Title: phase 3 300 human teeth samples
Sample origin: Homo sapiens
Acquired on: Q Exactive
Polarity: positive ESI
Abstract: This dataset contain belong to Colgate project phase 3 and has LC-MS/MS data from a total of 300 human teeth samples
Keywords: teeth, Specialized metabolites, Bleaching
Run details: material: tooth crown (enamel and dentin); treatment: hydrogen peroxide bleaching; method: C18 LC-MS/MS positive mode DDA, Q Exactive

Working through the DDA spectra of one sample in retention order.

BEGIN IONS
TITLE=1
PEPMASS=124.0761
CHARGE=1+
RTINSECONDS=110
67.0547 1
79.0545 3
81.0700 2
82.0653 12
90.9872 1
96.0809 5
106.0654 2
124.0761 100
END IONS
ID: The ion is C7H10NO+.
Assigned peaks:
m/z 124.0761 C7H10NO+ (precursor)
m/z 106.0654 C7H8N+ loss of H2O
m/z 96.0809 C6H10N+ loss of CO
m/z 82.0653 C5H8N+ loss of C2H2O
m/z 81.0700 C6H9+ loss of HNCO
m/z 79.0545 C6H7+ loss of CH3NO
m/z 67.0547 C5H7+ loss of C2H3NO

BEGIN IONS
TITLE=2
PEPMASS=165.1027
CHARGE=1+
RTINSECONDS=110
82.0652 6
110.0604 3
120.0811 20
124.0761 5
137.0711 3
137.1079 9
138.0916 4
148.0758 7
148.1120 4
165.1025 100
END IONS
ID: The ion is C9H13N2O+.
Assigned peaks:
m/z 165.1025 C9H13N2O+ (precursor)
m/z 148.0758 C9H10NO+ loss of NH3
m/z 138.0916 C8H12NO+ loss of HCN
m/z 137.1079 C8H13N2+ loss of CO
m/z 137.0711 C7H9N2O+ loss of C2H4
m/z 124.0761 C7H10NO+ loss of C2H3N
m/z 120.0811 C8H10N+ loss of CH3NO
m/z 110.0604 C6H8NO+ loss of C3H5N
m/z 82.0652 C5H8N+ loss of C4H5NO

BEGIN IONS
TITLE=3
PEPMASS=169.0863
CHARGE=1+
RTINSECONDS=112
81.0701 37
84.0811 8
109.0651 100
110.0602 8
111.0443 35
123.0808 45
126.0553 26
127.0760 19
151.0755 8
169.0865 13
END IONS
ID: Likely formula C9H12O3 ([M+H]+, ion C9H13O3+).
Possible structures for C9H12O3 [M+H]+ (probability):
3-methyl-2-(3-oxobutyl)-2H-furan-5-one, CC(=O)CCC1OC(=O)C=C1C (0.22)
3,5-dimethyl-5-(2-oxopropyl)furan-2-one, CC(=O)CC1(C)C=C(C)C(=O)O1 (0.10)
CC(=O)CCC1=C(C)COC1=O (in silico) (0.05)
none of these (0.63)
Assigned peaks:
m/z 169.0865 C9H13O3+ (precursor)
m/z 151.0755 C9H11O2+ loss of H2O
m/z 127.0760 C7H11O2+ loss of C2H2O
m/z 111.0443 C6H7O2+ loss of C3H6O
m/z 109.0651 C7H9O+ loss of C2H4O2
m/z 81.0701 C6H9+ loss of C3H4O3

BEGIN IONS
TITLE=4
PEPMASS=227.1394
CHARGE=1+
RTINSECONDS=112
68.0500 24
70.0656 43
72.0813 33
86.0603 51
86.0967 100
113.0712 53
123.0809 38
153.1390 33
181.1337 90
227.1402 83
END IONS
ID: Likely formula C11H18N2O3 ([M+H]+, ion C11H19N2O3+).
Assigned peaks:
m/z 227.1402 C11H19N2O3+ (precursor)
m/z 181.1337 C10H17N2O+ loss of CH2O2
m/z 153.1390 C9H17N2+ loss of C2H2O3
m/z 113.0712 C5H9N2O+
m/z 86.0967 C5H12N+
m/z 86.0603 C4H8NO+
m/z 72.0813 C4H10N+
m/z 70.0656 C4H8N+
m/z 68.0500 C4H6N+

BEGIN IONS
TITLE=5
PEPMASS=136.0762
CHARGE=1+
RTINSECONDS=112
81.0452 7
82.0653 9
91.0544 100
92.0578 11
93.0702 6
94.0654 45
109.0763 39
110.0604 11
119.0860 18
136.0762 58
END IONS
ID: The ion is C8H10NO+.
Assigned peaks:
m/z 136.0762 C8H10NO+ (precursor)
m/z 110.0604 C6H8NO+ loss of C2H2
m/z 94.0654 C6H8N+ loss of C2H2O
m/z 93.0702 C7H9+ loss of HNCO
m/z 91.0544 C7H7+ loss of CH3NO
m/z 82.0653 C5H8N+ loss of C3H2O

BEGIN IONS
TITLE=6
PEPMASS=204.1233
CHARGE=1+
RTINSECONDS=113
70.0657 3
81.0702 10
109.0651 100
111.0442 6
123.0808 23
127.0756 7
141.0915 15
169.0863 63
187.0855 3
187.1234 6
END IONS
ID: Likely formula C9H14O4 ([M+NH4]+, ion C9H18NO4+). Likely class: Lactones.
Possible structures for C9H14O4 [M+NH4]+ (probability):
3-(2,2-dimethyl-5-oxooxolan-3-yl)propanoic acid, CC1(C)OC(=O)CC1CCC(=O)O (0.06)
3-hydroxy-5,5-dimethyl-3-(2-oxopropyl)oxolan-2-one, CC(=O)CC1(O)CC(C)(C)OC1=O (0.04)
none of these (0.90)
Assigned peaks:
m/z 169.0863 C9H13O3+ loss of H2O + NH3
m/z 141.0915 C8H13O2+ loss of CH5NO2
m/z 127.0756 C7H11O2+ loss of C2H7NO2
m/z 111.0442 C6H7O2+ loss of C3H11NO2
m/z 109.0651 C7H9O+ loss of C2H9NO3
m/z 81.0702 C6H9+

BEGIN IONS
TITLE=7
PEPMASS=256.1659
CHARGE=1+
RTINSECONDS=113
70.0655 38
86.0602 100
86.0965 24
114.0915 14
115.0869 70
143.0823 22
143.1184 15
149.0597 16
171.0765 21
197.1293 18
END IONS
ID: Best ion formula, uncertain: C12H22N3O3+.
Assigned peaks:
m/z 197.1293 C10H17N2O2+ loss of C2H5NO
m/z 171.0765 C7H11N2O3+ loss of C5H11N
m/z 149.0597 C9H9O2+
m/z 143.1184 C7H15N2O+
m/z 143.0823 C6H11N2O2+
m/z 115.0869 C5H11N2O+
m/z 114.0915 C6H12NO+
m/z 86.0965 C5H12N+
m/z 86.0602 C4H8NO+
m/z 70.0655 C4H8N+

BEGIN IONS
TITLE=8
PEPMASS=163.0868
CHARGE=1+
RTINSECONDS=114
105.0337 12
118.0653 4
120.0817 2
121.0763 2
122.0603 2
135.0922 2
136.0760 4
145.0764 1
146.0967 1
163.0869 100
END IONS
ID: The ion is C9H11N2O+.
Assigned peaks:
m/z 163.0869 C9H11N2O+ (precursor)
m/z 145.0764 C9H9N2+ loss of H2O
m/z 136.0760 C8H10NO+ loss of HCN
m/z 135.0922 C8H11N2+ loss of CO
m/z 122.0603 C7H8NO+ loss of C2H3N
m/z 121.0763 C7H9N2+ loss of C2H2O
m/z 120.0817 C8H10N+ loss of HNCO
m/z 118.0653 C8H8N+ loss of CH3NO
m/z 105.0337 C7H5O+ loss of C2H6N2

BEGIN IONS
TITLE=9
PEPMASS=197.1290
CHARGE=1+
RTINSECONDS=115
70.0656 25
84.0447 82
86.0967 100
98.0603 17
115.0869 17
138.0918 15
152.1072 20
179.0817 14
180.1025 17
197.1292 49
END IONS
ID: The ion is C10H17N2O2+.
Assigned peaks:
m/z 197.1292 C10H17N2O2+ (precursor)
m/z 180.1025 C10H14NO2+ loss of NH3
m/z 152.1072 C9H14NO+ loss of CH3NO
m/z 138.0918 C8H12NO+ loss of C2H5NO
m/z 115.0869 C5H11N2O+ loss of C5H6O
m/z 98.0603 C5H8NO+ loss of C5H9NO
m/z 86.0967 C5H12N+
m/z 84.0447 C4H6NO+
m/z 70.0656 C4H8N+

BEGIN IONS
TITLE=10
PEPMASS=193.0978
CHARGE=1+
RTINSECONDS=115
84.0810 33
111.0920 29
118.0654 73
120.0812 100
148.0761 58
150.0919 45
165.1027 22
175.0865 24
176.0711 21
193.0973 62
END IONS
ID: The ion is C10H13N2O2+.
Assigned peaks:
m/z 193.0973 C10H13N2O2+ (precursor)
m/z 176.0711 C10H10NO2+ loss of NH3
m/z 175.0865 C10H11N2O+ loss of H2O
m/z 165.1027 C9H13N2O+ loss of CO
m/z 150.0919 C9H12NO+ loss of HNCO
m/z 148.0761 C9H10NO+ loss of CH3NO
m/z 120.0812 C8H10N+ loss of C2H3NO2
m/z 118.0654 C8H8N+ loss of C2H5NO2
m/z 111.0920 C6H11N2+ loss of C4H2O2
m/z 84.0810 C5H10N+

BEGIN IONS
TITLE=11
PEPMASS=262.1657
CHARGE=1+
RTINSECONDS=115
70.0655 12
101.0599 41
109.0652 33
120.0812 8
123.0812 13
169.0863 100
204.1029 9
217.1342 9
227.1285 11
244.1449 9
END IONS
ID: Likely formula C12H20O5 ([M+NH4]+, ion C12H24NO5+).
Assigned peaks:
m/z 227.1285 C12H19O4+ loss of H2O + NH3
m/z 169.0863 C9H13O3+ loss of C3H11NO2
m/z 109.0652 C7H9O+
m/z 101.0599 C5H9O2+

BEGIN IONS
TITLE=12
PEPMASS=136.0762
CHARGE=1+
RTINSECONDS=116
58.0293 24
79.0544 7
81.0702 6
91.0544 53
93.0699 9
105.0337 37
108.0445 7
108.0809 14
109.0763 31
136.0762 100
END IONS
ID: The ion is C8H10NO+.
Assigned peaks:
m/z 136.0762 C8H10NO+ (precursor)
m/z 108.0809 C7H10N+ loss of CO
m/z 108.0445 C6H6NO+ loss of C2H4
m/z 105.0337 C7H5O+ loss of CH5N
m/z 93.0699 C7H9+ loss of HNCO
m/z 91.0544 C7H7+ loss of CH3NO
m/z 81.0702 C6H9+ loss of C2HNO
m/z 79.0544 C6H7+ loss of C2H3NO
m/z 58.0293 C2H4NO+ loss of C6H6

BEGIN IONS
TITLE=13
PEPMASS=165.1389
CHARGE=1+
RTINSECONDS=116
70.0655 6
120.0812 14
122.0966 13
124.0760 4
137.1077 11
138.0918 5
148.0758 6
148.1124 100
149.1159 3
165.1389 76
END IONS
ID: The ion is C10H17N2+.
Assigned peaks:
m/z 165.1389 C10H17N2+ (precursor)
m/z 148.1124 C10H14N+ loss of NH3
m/z 137.1077 C8H13N2+ loss of C2H4
m/z 122.0966 C8H12N+ loss of C2H5N
m/z 120.0812 C8H10N+ loss of C2H7N
m/z 70.0655 C4H8N+ loss of C6H9N

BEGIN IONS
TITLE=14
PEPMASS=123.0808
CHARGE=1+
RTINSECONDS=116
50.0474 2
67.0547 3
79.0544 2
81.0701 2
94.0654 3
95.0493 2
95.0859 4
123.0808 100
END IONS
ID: The ion is C8H11O+.
Assigned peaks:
m/z 95.0859 C7H11+ loss of CO
m/z 95.0493 C6H7O+ loss of C2H4
m/z 81.0701 C6H9+ loss of C2H2O
m/z 79.0544 C6H7+ loss of C2H4O
m/z 67.0547 C5H7+ loss of C3H4O

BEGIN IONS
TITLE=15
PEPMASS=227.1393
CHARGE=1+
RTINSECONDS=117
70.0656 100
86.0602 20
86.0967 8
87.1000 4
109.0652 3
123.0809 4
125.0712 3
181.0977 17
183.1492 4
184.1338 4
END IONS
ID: Likely formula C11H18N2O3 ([M+H]+, ion C11H19N2O3+). Likely class: Carboxylic acids and derivatives.
Assigned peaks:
m/z 184.1338 C10H18NO2+ loss of HNCO
m/z 181.0977 C9H13N2O2+ loss of C2H6O
m/z 86.0967 C5H12N+
m/z 86.0602 C4H8NO+
m/z 70.0656 C4H8N+

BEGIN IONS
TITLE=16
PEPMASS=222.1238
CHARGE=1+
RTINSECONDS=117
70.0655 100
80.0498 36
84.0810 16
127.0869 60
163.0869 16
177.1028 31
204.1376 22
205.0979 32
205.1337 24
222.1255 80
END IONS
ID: Likely formula C11H15N3O2 ([M+H]+, ion C11H16N3O2+).
Assigned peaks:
m/z 222.1255 C11H16N3O2+ (precursor)
m/z 205.0979 C11H13N2O2+ loss of NH3
m/z 177.1028 C10H13N2O+ loss of CH3NO
m/z 163.0869 C9H11N2O+ loss of C2H5NO
m/z 127.0869 C6H11N2O+ loss of C5H5NO
m/z 84.0810 C5H10N+
m/z 80.0498 C5H6N+
m/z 70.0655 C4H8N+

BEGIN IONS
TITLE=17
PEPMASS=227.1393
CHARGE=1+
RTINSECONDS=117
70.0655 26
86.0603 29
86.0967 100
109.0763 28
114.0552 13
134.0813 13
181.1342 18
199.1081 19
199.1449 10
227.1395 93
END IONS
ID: Likely formula C11H18N2O3 ([M+H]+, ion C11H19N2O3+). Likely class: Carboxylic acids and derivatives.
Possible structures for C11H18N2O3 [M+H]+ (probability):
CC(C)CC1NC(=O)C2C(O)CCN2C1=O (0.18)
CC(C)CC1N=C(O)C2CCC(O)N2C1=O (0.08)
CCC(C)C1NC(=O)C2C(O)CCN2C1=O (0.07)
none of these (0.67)
Assigned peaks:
m/z 227.1395 C11H19N2O3+ (precursor)
m/z 199.1449 C10H19N2O2+ loss of CO
m/z 199.1081 C9H15N2O3+ loss of C2H4
m/z 181.1342 C10H17N2O+ loss of CH2O2
m/z 134.0813 C5H12NO3+ loss of C6H7N
m/z 114.0552 C5H8NO2+
m/z 109.0763 C6H9N2+
m/z 86.0967 C5H12N+
m/z 86.0603 C4H8NO+
m/z 70.0655 C4H8N+

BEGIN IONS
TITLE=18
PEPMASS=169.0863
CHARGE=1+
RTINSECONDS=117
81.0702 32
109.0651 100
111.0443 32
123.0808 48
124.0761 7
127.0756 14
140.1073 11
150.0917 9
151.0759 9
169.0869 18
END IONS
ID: The ion is C9H13O3+.
Assigned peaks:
m/z 169.0869 C9H13O3+ (precursor)
m/z 151.0759 C9H11O2+ loss of H2O
m/z 127.0756 C7H11O2+ loss of C2H2O
m/z 111.0443 C6H7O2+ loss of C3H6O
m/z 109.0651 C7H9O+ loss of C2H4O2
m/z 81.0702 C6H9+ loss of C3H4O3

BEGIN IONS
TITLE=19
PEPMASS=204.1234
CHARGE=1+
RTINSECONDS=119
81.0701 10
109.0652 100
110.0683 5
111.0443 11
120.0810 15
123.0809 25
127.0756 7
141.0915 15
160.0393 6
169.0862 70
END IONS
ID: Likely formula C9H14O4 ([M+NH4]+, ion C9H18NO4+). Likely class: Lactones.
Possible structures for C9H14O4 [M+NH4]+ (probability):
3-(2,2-dimethyl-5-oxooxolan-3-yl)propanoic acid, CC1(C)OC(=O)CC1CCC(=O)O (0.06)
3-hydroxy-5,5-dimethyl-3-(2-oxopropyl)oxolan-2-one, CC(=O)CC1(O)CC(C)(C)OC1=O (0.04)
none of these (0.90)
Assigned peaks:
m/z 169.0862 C9H13O3+ loss of H2O + NH3
m/z 141.0915 C8H13O2+ loss of CH5NO2
m/z 127.0756 C7H11O2+ loss of C2H7NO2
m/z 111.0443 C6H7O2+ loss of C3H11NO2
m/z 109.0652 C7H9O+ loss of C2H9NO3
m/z 81.0701 C6H9+

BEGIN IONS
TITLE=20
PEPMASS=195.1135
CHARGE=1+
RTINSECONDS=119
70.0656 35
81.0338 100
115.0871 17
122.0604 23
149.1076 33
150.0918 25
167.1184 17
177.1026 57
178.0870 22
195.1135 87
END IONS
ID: The ion is C10H15N2O2+.
Assigned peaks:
m/z 195.1135 C10H15N2O2+ (precursor)
m/z 178.0870 C10H12NO2+ loss of NH3
m/z 177.1026 C10H13N2O+ loss of H2O
m/z 167.1184 C9H15N2O+ loss of CO
m/z 150.0918 C9H12NO+ loss of CH3NO
m/z 149.1076 C9H13N2+ loss of CH2O2
m/z 122.0604 C7H8NO+ loss of C3H7NO
m/z 115.0871 C5H11N2O+ loss of C5H4O
m/z 81.0338 C5H5O+
m/z 70.0656 C4H8N+
